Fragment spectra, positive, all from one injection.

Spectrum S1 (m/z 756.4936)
81.070:83[C6H9+] 85.101:70[C6H13+] 95.086:122[C7H11+] 97.101:43[C7H13+] 109.101:65[C8H13+] 123.117:49[C9H15+] 191.001:38 211.206:101[C14H27O+] 229.217:41[C14H29O2+] 285.243:999[C17H33O3+] 314.974:46 437.218:34 495.441:355[C31H59O4+] 511.260:69
Best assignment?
sulfoquinovosyldiacylglycerol; SQDG 14:0_14:0; C37H70O12S; [M+NH4]+. Observed at 13.0 min.

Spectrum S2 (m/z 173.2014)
86.097:90[C5H12N+ (loss of C5H13N)] 90.903:108 100.112:999[C6H14N+ (loss of C4H11N)] 128.143:570[C8H18N+ (loss of C2H7N)] 131.930:174 149.941:281 173.201:119[C10H25N2+ precursor]
Which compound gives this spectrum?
C10H25N2+; most likely C10H24N2 as [M+H]+. No structure assigned. Observed at 13.0 min.

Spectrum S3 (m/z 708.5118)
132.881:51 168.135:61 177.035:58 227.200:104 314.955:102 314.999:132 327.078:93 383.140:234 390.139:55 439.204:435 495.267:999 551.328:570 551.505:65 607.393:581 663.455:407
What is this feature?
Not annotated. Observed at 12.5 min.

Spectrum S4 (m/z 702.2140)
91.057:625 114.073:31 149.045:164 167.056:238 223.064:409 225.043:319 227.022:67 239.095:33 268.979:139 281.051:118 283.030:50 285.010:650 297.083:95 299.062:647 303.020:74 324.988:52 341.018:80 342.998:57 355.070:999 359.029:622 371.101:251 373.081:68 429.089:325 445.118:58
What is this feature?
No confident match or formula. Observed at 11.8 min.

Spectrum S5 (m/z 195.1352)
89.060:70 113.082:412[C4H9N4+ (loss of C4H6N2)] 137.082:245[C6H9N4+ (loss of C2H6N2)] 149.082:38 154.109:999[C6H12N5+ (loss of C2H3N)] 161.083:180 178.109:592[C8H12N5+ (loss of NH3)] 195.136:263[C8H15N6+ precursor]
Identity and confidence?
Ion formula C8H15N6+; adduct and structure open. Observed at 12.5 min.

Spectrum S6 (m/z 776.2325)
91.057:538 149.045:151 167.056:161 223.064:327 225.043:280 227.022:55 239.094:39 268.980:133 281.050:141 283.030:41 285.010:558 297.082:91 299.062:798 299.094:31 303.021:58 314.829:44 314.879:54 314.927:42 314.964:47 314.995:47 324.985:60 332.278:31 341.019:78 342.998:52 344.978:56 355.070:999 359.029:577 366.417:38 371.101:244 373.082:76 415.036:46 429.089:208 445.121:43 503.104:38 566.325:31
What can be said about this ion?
Not annotated. Observed at 12.3 min.

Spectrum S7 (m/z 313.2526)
81.070:36 93.070:54[C7H9+] 95.086:75[C7H11+] 105.070:74[C8H9+] 109.101:31 119.086:40 121.101:999[C9H13+ (loss of C13H20O)] 123.117:130[C9H15+ (loss of C13H18O)] 147.117:85[C11H15+ (loss of C11H18O)] 161.096:33 173.097:31 179.143:33 187.112:43[C13H15O+ (loss of C9H18)] 191.143:31 193.159:222[C13H21O+ (loss of C9H12)] 205.159:33 217.159:32 225.164:39 231.174:49[C16H23O+ (loss of C6H10)] 243.174:72[C17H23O+ (loss of C5H10)] 257.189:68[C18H25O+ (loss of C4H8)] 313.252:376[C22H33O+ precursor]
Annotation?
Ion formula C22H33O+; adduct and structure open. Observed at 11.4 min.
Structure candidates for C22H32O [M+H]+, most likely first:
- C=C(C)C1CCC(C)=CC1c1c(C)cc(CCCCC)cc1O: 6%
- CCCCCc1cc(C)c2c(c1)OC(C)(C)C1CCC(C)=CC21: 5%
- something else: 89%

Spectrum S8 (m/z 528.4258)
85.101:51[C6H13+] 87.044:154[C4H7O2+] 89.060:112 93.070:79[C7H9+] 107.086:31 133.086:37 133.101:81 149.096:85 151.112:674[C10H15O+] 175.112:88[C12H15O+] 193.122:367[C12H17O2+] 237.149:999[C14H21O3+] 313.274:151[C19H37O3+] 343.212:47[C18H31O6+ (loss of C12H27N)] 511.397:92
What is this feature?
C30H58NO6+; most likely C30H54O6 as [M+NH4]+. No structure assigned. Observed at 11.5 min.
Structure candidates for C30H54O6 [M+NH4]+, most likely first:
- CCC=CCC1C(=O)CCC1CC(=O)OCCOCCOCCOCCCCCCCCCCCC (in silico): 13%
- something else: 87%

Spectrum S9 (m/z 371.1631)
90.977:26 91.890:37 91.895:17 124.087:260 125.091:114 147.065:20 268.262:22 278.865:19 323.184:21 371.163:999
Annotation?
No annotation. Observed at 13.0 min.

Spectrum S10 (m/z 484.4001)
87.044:126[C4H7O2+] 89.060:128 93.070:109[C7H9+] 105.070:47[C8H9+] 109.065:45[C7H9O+] 133.101:167 147.117:44[C11H15+] 149.096:99 151.112:999[C10H15O+] 175.112:85[C12H15O+] 193.123:776[C12H17O2+] 237.149:865[C14H21O3+] 299.186:81[C16H27O5+ (loss of C12H27N)] 314.968:56 315.002:38 467.374:109[C28H51O5+ (loss of NH3)]
What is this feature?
Ion formula C28H54NO5+; adduct and structure open. Observed at 11.6 min.

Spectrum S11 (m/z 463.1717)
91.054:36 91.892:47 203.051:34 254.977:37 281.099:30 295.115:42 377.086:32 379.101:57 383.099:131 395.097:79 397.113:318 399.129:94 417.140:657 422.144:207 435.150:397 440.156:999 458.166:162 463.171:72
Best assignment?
No annotation. Observed at 13.0 min.

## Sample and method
Source given for the study: Ocean Environmental Samples
MS platform: Q Exactive
Method: Q Exactive
Setting: ocean, CCE P2107 cruise
Data set: 220420 CCEP2107JA EnvMetabOrbi
